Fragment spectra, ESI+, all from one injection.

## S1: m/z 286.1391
286.1386 / 20 precursor, 269.1135 / 2, 240.1343 / 6 C11H18N3O3+ loss of CH2O2, 215.1392 / 5 C10H19N2O3+ loss of C2HNO2, 187.1070 / 9 C8H15N2O3+ loss of C4H5NO2, 157.0974 / 6 C7H13N2O2+, 155.0694 / 2, 154.0451 / 17, 153.0405 / 25, 142.0863 / 2
140.0704 / 63 C7H10NO2+, 137.0597 / 5 C8H9O2+, 132.0766 / 32 C4H10N3O2+, 116.0705 / 4, 112.0759 / 100 C6H10NO+, 84.0813 / 8 C5H10N+, 72.0813 / 6 C4H10N+, 70.0656 / 29 C4H8N+
Interpretation: Ion C12H20N3O5+, likely [M+H]+ of C12H19N3O5; structure open. It comes off at 5.5 min.
Possible structures for C12H19N3O5 [M+H]+ (probability): CC(=O)N1CCCC1C(=O)NC(CCC(N)=O)C(=O)O (in silico), p=0.15; not listed, p=0.85

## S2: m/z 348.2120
330.2017 / 26 C15H28N3O5+ loss of H2O, 303.1080 / 22, 256.1290 / 10, 229.1174 / 11 C10H17N2O4+, 219.1335 / 6 C9H19N2O4+, 218.1496 / 78 C9H20N3O3+, 201.1233 / 13 C9H17N2O3+, 189.1227 / 4, 176.0817 / 4, 155.1177 / 27 C8H15N2O+
139.0582 / 4, 138.0549 / 7 C7H8NO2+, 130.0860 / 9 C6H12NO2+, 126.0913 / 5 C7H12NO+, 126.0551 / 4 C6H8NO2+, 120.0655 / 6 C4H10NO3+, 116.0705 / 5 C5H10NO2+, 102.0552 / 4 C4H8NO2+, 86.0967 / 6 C5H12N+, 84.0812 / 18 C5H10N+
72.0813 / 100 C4H10N+, 70.0657 / 6 C4H8N+
Interpretation: Ion C15H30N3O6+, likely [M+H]+ of C15H29N3O6; structure open. It comes off at 5.5 min.
Possible structures for C15H29N3O6 [M+H]+ (probability): CC(C)(CO)C(O)C(=O)NCCC(=O)NC(CCCCN)C(=O)O (in silico), p=0.14; CC(C)C(NC(=O)C(N)C(C)C(C)O)C(=O)NC(C(=O)O)C(C)O (in silico), p=0.03; not listed, p=0.83

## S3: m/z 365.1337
365.1338 / 6 precursor, 347.1220 / 11, 329.1127 / 9 C17H17N2O5+ loss of 2 H2O, 292.1175 / 15 C15H18NO5+ loss of C2H3NO2, 281.1489 / 14 C14H21N2O4+ loss of C3O3, 274.1064 / 8 C15H16NO4+ loss of C2H5NO3, 245.0914 / 5 C13H13N2O3+, 226.0857 / 8 C14H12NO2+, 203.0817 / 7 C11H11N2O2+, 186.0757 / 8 C8H12NO4+
184.0608 / 4 C8H10NO4+, 168.0653 / 22 C8H10NO3+, 162.0764 / 7 C6H12NO4+, 144.0807 / 4 C10H10N+, 144.0653 / 17 C6H10NO3+, 138.0548 / 100 C7H8NO2+, 130.0649 / 9 C9H8N+, 126.0549 / 37 C6H8NO2+, 116.0706 / 7 C5H10NO2+, 98.0600 / 5 C5H8NO+
86.0969 / 12 C5H12N+, 84.0449 / 8 C4H6NO+
Interpretation: Tentative composition C17H21N2O7+. It comes off at 5.5 min.

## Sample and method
Sample origin: Mus musculus
Study design: Study of the effect of hyperoside (hyperin) on lipid metabolism in high-fat diet fed mice, using a multi-omics strategy including metabolomics, transcriptomics and gut flora analysis.
Treatment: high-fat diet
Study: The effect of Hyperoside in High-fat Fed mus on Metabolism
Tags: hyperin, intestinal flora, transcriptomics, metabolomics
